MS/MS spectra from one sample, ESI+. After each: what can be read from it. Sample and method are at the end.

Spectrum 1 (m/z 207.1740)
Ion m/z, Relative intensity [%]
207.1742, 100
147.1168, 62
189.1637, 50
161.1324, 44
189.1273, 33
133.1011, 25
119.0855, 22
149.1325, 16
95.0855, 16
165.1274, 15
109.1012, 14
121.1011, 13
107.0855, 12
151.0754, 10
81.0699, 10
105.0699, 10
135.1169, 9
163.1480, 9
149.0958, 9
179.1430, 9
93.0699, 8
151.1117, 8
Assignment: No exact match. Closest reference: b-Caryophyllene oxide, C=C1CCC2OC2(C)CCC2C1CC2(C)C ([M+H]+ 221.1900), shifted by -14.0157 (-CH2). 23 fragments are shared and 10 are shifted. So [M+H]+ of C14H22O. Most simply one CH2 fewer (demethylated form or lower homolog), position undetermined. The formula is firmer than the structure. Observed at 17.7 min.
Annotated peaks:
  81.0699: C6H9+
  93.0699: C7H9+
  95.0855: C7H11+
  105.0699: C8H9+
  107.0855: C8H11+
  109.1012: C8H13+
  119.0855: C9H11+
  121.1011: C9H13+
  133.1011: C10H13+
  135.1169: C10H15+
  147.1168: C11H15+
  149.1325: C11H17+
  151.1117: C10H15O+
  161.1324: C12H17+
  163.1480: C12H19+
  165.1274: C11H17O+
  179.1430: C12H19O+
  189.1637: C14H21+
  207.1742: precursor

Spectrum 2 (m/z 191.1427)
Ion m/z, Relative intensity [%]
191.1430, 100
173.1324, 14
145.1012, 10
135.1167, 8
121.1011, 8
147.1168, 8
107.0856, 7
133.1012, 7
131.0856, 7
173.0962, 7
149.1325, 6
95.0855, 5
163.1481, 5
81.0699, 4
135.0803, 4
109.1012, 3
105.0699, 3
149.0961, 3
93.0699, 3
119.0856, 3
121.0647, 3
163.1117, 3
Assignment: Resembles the [M+H]+ spectrum of b-Caryophyllene oxide (C=C1CCC2OC2(C)CCC2C1CC2(C)C, m/z 221.1900); the precursor differs by -C2H6. 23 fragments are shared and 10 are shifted. So [M+H]+ of C13H18O. Treat the relationship as a lead only. Observed at 17.8 min.
Annotated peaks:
  81.0699: C6H9+
  93.0699: C7H9+
  95.0855: C7H11+
  105.0699: C8H9+
  107.0856: C8H11+
  109.1012: C8H13+
  119.0856: C9H11+
  121.0647: C8H9O+
  121.1011: C9H13+
  131.0856: C10H11+
  133.1012: C10H13+
  135.0803: C9H11O+
  135.1167: C10H15+
  145.1012: C11H13+
  147.1168: C11H15+
  149.0961: C10H13O+
  149.1325: C11H17+
  163.1481: C12H19+
  173.1324: C13H17+
  191.1430: precursor

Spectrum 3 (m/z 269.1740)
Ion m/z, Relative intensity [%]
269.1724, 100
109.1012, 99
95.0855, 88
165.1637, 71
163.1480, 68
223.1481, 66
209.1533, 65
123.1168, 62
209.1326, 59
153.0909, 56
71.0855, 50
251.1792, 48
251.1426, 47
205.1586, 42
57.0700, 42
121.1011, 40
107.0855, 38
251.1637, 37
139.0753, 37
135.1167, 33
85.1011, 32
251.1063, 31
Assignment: Composition C15H25O4+; not identified further. Observed at 17.8 min.
Annotated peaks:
  57.0700: C4H9+
  71.0855: C5H11+
  85.1011: C6H13+
  95.0855: C7H11+
  107.0855: C8H11+
  109.1012: C8H13+
  121.1011: C9H13+
  123.1168: C9H15+
  135.1167: C10H15+
  139.0753: C8H11O2+
  153.0909: C9H13O2+
  163.1480: C12H19+
  165.1637: C12H21+
  205.1586: C14H21O+
  209.1533: C13H21O2+
  251.1637: C15H23O3+
  269.1724: precursor

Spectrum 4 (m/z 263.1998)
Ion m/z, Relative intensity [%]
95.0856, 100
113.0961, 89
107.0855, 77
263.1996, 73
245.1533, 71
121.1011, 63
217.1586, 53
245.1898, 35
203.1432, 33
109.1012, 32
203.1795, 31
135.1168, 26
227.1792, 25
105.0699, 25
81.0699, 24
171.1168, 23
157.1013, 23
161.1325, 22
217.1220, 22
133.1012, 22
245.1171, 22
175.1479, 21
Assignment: Composition C17H27O2+; not identified further. Observed at 17.9 min.
Annotated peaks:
  81.0699: C6H9+
  95.0856: C7H11+
  105.0699: C8H9+
  107.0855: C8H11+
  109.1012: C8H13+
  113.0961: C7H13O+
  121.1011: C9H13+
  133.1012: C10H13+
  135.1168: C10H15+
  161.1325: C12H17+
  175.1479: C13H19+
  203.1432: C14H19O+
  203.1795: C15H23+
  217.1586: C15H21O+
  227.1792: C17H23+
  245.1898: C17H25O+
  263.1996: precursor

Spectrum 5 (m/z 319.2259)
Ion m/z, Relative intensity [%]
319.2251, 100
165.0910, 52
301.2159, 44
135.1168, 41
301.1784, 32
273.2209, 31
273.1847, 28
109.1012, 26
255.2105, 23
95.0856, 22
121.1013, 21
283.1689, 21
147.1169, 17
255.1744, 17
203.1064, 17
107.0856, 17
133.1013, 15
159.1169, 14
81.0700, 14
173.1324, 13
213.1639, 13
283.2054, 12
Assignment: Composition C20H31O3+; not identified further. Observed at 18.0 min.
Annotated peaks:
  81.0700: C6H9+
  95.0856: C7H11+
  107.0856: C8H11+
  109.1012: C8H13+
  121.1013: C9H13+
  133.1013: C10H13+
  135.1168: C10H15+
  147.1169: C11H15+
  159.1169: C12H15+
  165.0910: C10H13O2+
  173.1324: C13H17+
  203.1064: C13H15O2+
  213.1639: C16H21+
  255.1744: C18H23O+
  255.2105: C19H27+
  273.1847: C18H25O2+
  273.2209: C19H29O+
  283.2054: C20H27O+
  301.2159: C20H29O2+
  319.2251: precursor

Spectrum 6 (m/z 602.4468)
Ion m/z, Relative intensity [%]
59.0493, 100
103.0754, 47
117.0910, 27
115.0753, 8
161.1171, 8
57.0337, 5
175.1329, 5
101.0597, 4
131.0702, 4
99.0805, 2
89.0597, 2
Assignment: Likely formula C29H60O11 ([M+NH4]+, ion C29H64NO11+). Class: Organooxygen compounds. Observed at 18.0 min.
Structure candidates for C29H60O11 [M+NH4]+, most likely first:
  CC(O)COC(C)COC(C)COC(C)COC(C)COC(C)COC(C)COC(C)COC(C)COCCO (in silico) 0.13
  CC(CO)OCC(C)OCC(C)OCC(C)OCC(C)OCC(C)OCC(C)OCC(C)OCC(C)OCCO (in silico) 0.09
  CCOCC(O)COC(C)COC(C)COC(C)COC(C)COC(C)COC(C)COC(C)COC(C)CO 0.04
  other 0.74
Annotated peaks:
  57.0337: C3H5O+
  59.0493: C3H7O+
  103.0754: C5H11O2+
  115.0753: C6H11O2+
  117.0910: C6H13O2+
  161.1171: C8H17O3+
  175.1329: C9H19O3+

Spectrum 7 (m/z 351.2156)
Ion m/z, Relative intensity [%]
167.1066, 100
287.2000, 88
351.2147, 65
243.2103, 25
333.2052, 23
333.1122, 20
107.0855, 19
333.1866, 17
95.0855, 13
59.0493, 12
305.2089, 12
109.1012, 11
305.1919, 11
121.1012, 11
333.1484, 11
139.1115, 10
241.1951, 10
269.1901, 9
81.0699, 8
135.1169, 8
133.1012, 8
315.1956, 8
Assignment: Composition C20H31O5+; not identified further. Observed at 18.1 min.
Annotated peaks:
  59.0493: C3H7O+
  81.0699: C6H9+
  95.0855: C7H11+
  107.0855: C8H11+
  109.1012: C8H13+
  121.1012: C9H13+
  133.1012: C10H13+
  135.1169: C10H15+
  139.1115: C9H15O+
  167.1066: C10H15O2+
  241.1951: C18H25+
  243.2103: C18H27+
  269.1901: C19H25O+
  287.2000: C19H27O2+
  315.1956: C20H27O3+
  333.2052: C20H29O4+
  351.2147: precursor

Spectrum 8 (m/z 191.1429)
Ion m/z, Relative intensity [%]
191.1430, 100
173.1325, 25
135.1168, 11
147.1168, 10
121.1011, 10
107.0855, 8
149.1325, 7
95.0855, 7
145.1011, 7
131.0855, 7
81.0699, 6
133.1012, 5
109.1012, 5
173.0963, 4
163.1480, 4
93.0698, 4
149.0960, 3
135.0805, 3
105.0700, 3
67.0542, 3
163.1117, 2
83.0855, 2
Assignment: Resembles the [M+H]+ spectrum of b-Caryophyllene oxide (C=C1CCC2OC2(C)CCC2C1CC2(C)C, m/z 221.1900); the precursor differs by -C2H6. (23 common, 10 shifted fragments) Likely C13H18O, observed as [M+H]+. Treat the relationship as a lead only. Observed at 18.1 min.
Annotated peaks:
  67.0542: C5H7+
  81.0699: C6H9+
  83.0855: C6H11+
  93.0698: C7H9+
  95.0855: C7H11+
  105.0700: C8H9+
  107.0855: C8H11+
  109.1012: C8H13+
  121.1011: C9H13+
  131.0855: C10H11+
  133.1012: C10H13+
  135.0805: C9H11O+
  135.1168: C10H15+
  145.1011: C11H13+
  147.1168: C11H15+
  149.0960: C10H13O+
  149.1325: C11H17+
  163.1480: C12H19+
  173.1325: C13H17+
  191.1430: precursor

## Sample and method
MS platform: Q Exactive HF
Material: river surface water
Method: LC-HRMS Q Exactive HF, positive mode
Extract: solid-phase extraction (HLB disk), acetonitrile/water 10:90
Setting: river, Luxembourg monitoring
Dataset: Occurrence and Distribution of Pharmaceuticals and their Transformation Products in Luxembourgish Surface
